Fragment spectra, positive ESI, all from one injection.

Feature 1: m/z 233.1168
83.0490 41 C5H7O+ (C9H10O2 lost)
121.0645 2
139.0387 100 C7H7O3+ (C7H10 lost)
140.0421 4
142.0775 2
145.1009 10 C11H13+ (C3H4O3 lost)
173.0956 5 C12H13O+ (C2H4O2 lost)
174.1033 2
191.0697 2
191.1064 2
201.0905 2
205.0856 3
205.1218 7 C13H17O2+ (CO lost)
233.1164 28 C14H17O3+ precursor
Call: Ion formula C14H17O3+; adduct and structure open. Retention 306 s.

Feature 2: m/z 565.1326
243.0646 20 C14H11O4+
257.1144 7
271.0598 7 C15H11O5+
272.0670 7
455.1123 6 C27H19O7+ (C2H6O5 lost)
470.0979 6
483.1057 5 C28H19O8+ (CH6O4 lost)
485.1220 100 C28H21O8+ (CH4O4 lost)
486.1276 16
501.1168 5 C28H21O9+ (CH2O2 + H2O lost)
529.1119 35 C29H21O10+ (2 H2O lost)
530.1161 6
547.3596 5
565.1283 4 C29H25O12+ precursor
Call: Ion C29H25O12+, likely [M+H]+ of C29H24O12; structure open. Retention 309 s.
Chance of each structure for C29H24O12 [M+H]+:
COc1cc(O)c(C(=O)O)c(-c2c(C)cc(O)c(O)c2-c2c(O)c(O)cc(C)c2-c2cc(O)cc(O)c2C(=O)O)c1 (in silico): 0.13
other: 0.87

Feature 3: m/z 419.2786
81.0697 52 C6H9+
93.0697 40 C7H9+
95.0854 43 C7H11+
107.0853 38 C8H11+
119.0853 40 C9H11+
121.1009 54
133.1009 60 C10H13+
135.1166 93 C10H15+
139.1115 28
147.1165 29 C11H15+
161.1321 37 C12H17+
189.1634 100 C14H21+
383.2572 45 C25H35O3+ (2 H2O lost)
401.2681 54 C25H37O4+ (H2O lost)
Call: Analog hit: terpestacin | CC1=CCC2(C)C(=O)C(O)=C(C(C)CO)C2CC=C(C)C(O)CCC(C)=CCC1 | [M+H-H2O]+ | delta +34.0055 | +H2O2. 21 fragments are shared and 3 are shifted. Ion formula C25H39O5+. The scaffold is a hypothesis. Retention 313 s.

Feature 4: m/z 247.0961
131.0853 4 C10H11+ (C4H4O4 lost)
135.0438 16 C8H7O2+ (C6H8O2 lost)
139.0387 2 C7H7O3+ (C7H8O lost)
143.0852 2 C11H11+ (C3H4O4 lost)
151.0750 4 C9H11O2+ (C5H4O2 lost)
159.0801 14 C11H11O+ (C3H4O3 lost)
177.0906 2 C11H13O2+ (C3H2O2 lost)
187.0750 13 C12H11O2+ (C2H4O2 lost)
188.0822 2 C12H12O2+•
191.1062 4 C12H15O2+ (C2O2 lost)
201.0906 2 C13H13O2+ (CH2O2 lost)
204.0777 3 C12H12O3+•
219.1010 7 C13H15O3+ (CO lost)
247.0959 100 C14H15O4+ precursor
Call: Ion formula C14H15O4+; adduct and structure open. Retention 310 s.

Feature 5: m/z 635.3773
85.0282 15 C4H5O2+
109.0282 24 C6H5O2+
121.1009 11
127.0387 30 C6H7O3+
147.1165 13 C11H15+
157.1008 27 C12H13+
159.1165 12 C12H15+
187.0597 31 C8H11O5+
205.0701 11 C8H13O6+
253.1945 100 C19H25+
254.1982 11
271.2050 17 C19H27O+
475.2679 17 C27H39O7+ (C8H16O3 lost)
617.3660 18 C35H53O9+ (H2O lost)
Call: Ion formula C35H55O10+; adduct and structure open. Likely class: Steroids and steroid derivatives. Retention 311 s.

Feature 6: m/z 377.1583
81.0698 5 C6H9+
88.0391 11
95.0490 5 C6H7O+
107.0853 8 C8H11+
133.1009 8 C10H13+
179.0335 6 C9H7O4+ (C11H18O3 lost)
197.0442 16 C9H9O5+ (C11H16O2 lost)
205.0492 60 C11H9O4+ (C9H16O3 lost)
223.0596 56 C11H11O5+ (C9H14O2 lost)
255.1374 5 C17H19O2+ (C3H6O5 lost)
299.1272 15 C18H19O4+ (C2H6O3 lost)
317.1376 19 C18H21O5+ (C2H4O2 lost)
348.1795 6
377.1567 100 C20H25O7+ precursor
Call: Ion formula C20H25O7+; adduct and structure open. Retention 307 s.

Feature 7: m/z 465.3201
85.0647 15 C5H9O+
113.0595 12 C6H9O2+
145.1009 15 C11H13+
147.1165 11 C11H15+
173.1321 19 C13H17+
251.1789 13 C19H23+
269.1898 21
287.2001 100 C19H27O2+ (C8H18O4 lost)
288.2032 11
305.2105 96 C19H29O3+ (C8H16O3 lost)
306.2134 10
389.2677 11 C24H37O4+ (C3H8O2 lost)
447.3099 39 C27H43O5+ (H2O lost)
465.3178 14 C27H45O6+ precursor
Call: Ion formula C27H45O6+; adduct and structure open. Likely class: Steroids and steroid derivatives. Retention 309 s.

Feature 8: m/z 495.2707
131.0466 1
139.0387 1
257.1146 1
317.1349 3 C16H22NaO5+ (C12H18O lost)
329.1716 1 C18H26NaO4+ (C10H14O2 lost)
387.2131 25 C21H32NaO5+ (C7H8O lost)
388.2166 3
425.1924 1 C23H30NaO6+ (C5H10 lost)
437.2289 1 C25H34NaO5+ (C3H6O lost)
495.2704 100 C28H40NaO6+ precursor
Call: Ion C28H40NaO6+, likely [M+Na]+ of C28H40O6; structure open. Retention 314 s.

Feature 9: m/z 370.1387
185.0706 7 C11H9N2O+ (C8H11NO4 lost)
213.0654 11 C12H9N2O2+ (C7H11NO3 lost)
229.0602 3
229.1559 16
230.1592 3
236.0813 15 C14H10N3O+ (C5H10O4 lost)
268.0710 3
278.1281 9 C17H16N3O+ (C2H4O4 lost)
306.1227 13 C18H16N3O2+ (CH2O2 + H2O lost)
324.1333 100 C18H18N3O3+ (CH2O2 lost)
325.1364 14
352.1281 57 C19H18N3O4+ (H2O lost)
353.1314 8
370.1386 16 C19H20N3O5+ precursor
Call: Ion C19H20N3O5+, likely [M+H]+ of C19H19N3O5; structure open. Retention 314 s.

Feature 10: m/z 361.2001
95.0490 27 C6H7O+
95.0854 23 C7H11+
121.1010 19
123.0438 97 C7H7O2+
141.0543 20 C7H9O3+
145.1009 23 C11H13+
147.1165 22 C11H15+
201.0907 27 C13H13O2+ (C8H16O3 lost)
203.1427 27 C14H19O+ (C7H10O4 lost)
297.1842 26 C20H25O2+ (CH2O2 + H2O lost)
315.1948 35 C20H27O3+ (CH2O2 lost)
325.1794 35 C21H25O3+ (2 H2O lost)
343.1890 100 C21H27O4+ (H2O lost)
361.1987 36 C21H29O5+ precursor
Call: Ion formula C21H29O5+; adduct and structure open. Likely class: Prenol lipids. Retention 313 s.

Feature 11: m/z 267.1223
83.0490 35 C5H7O+ (C9H12O4 lost)
111.0802 3 C7H11O+ (C7H8O4 lost)
139.0387 26 C7H7O3+ (C7H12O2 lost)
139.0750 8 C8H11O2+ (C6H8O3 lost)
140.0421 4
141.0542 3 C7H9O3+ (C7H10O2 lost)
155.0699 5 C8H11O3+ (C6H8O2 lost)
168.0777 13 C9H12O3+•
169.0847 3 C9H13O3+ (C5H6O2 lost)
183.0647 12 C9H11O4+ (C5H8O lost)
204.1098 4
207.1011 7 C12H15O3+ (C2H4O2 lost)
208.1088 5 C12H16O3+•
267.1222 100 C14H19O5+ precursor
Call: Ion formula C14H19O5+; adduct and structure open. Retention 305 s.

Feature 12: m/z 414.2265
105.0697 66 C8H9+
121.0645 30 C8H9O+
161.1321 76 C12H17+
162.0546 50 C9H8NO2+
164.0702 69 C9H10NO2+
190.0859 67 C11H12NO2+
208.0964 56 C11H14NO3+
253.1945 92 C19H25+ (C5H7NO5 lost)
254.1979 25
282.1845 100 C19H24NO+ (C5H8O4 lost)
296.2001 31 C20H26NO+ (C4H6O4 lost)
324.1949 94 C21H26NO2+ (C3H6O3 lost)
352.1897 27 C22H26NO3+ (C2H6O2 lost)
414.2269 27 C24H32NO5+ precursor
Call: Ion formula C24H32NO5+; adduct and structure open. Retention 312 s.

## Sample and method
Organism: Alternaria
Instrument: Q Exactive
Study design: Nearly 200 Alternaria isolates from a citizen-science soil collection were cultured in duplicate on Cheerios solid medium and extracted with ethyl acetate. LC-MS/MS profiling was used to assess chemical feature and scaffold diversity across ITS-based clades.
Material: fungal culture extract
Extract: ethyl acetate
Method: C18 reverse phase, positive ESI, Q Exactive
Time: 3 weeks
Data set: Chemical and Genetic Fungal Diversity
Accession: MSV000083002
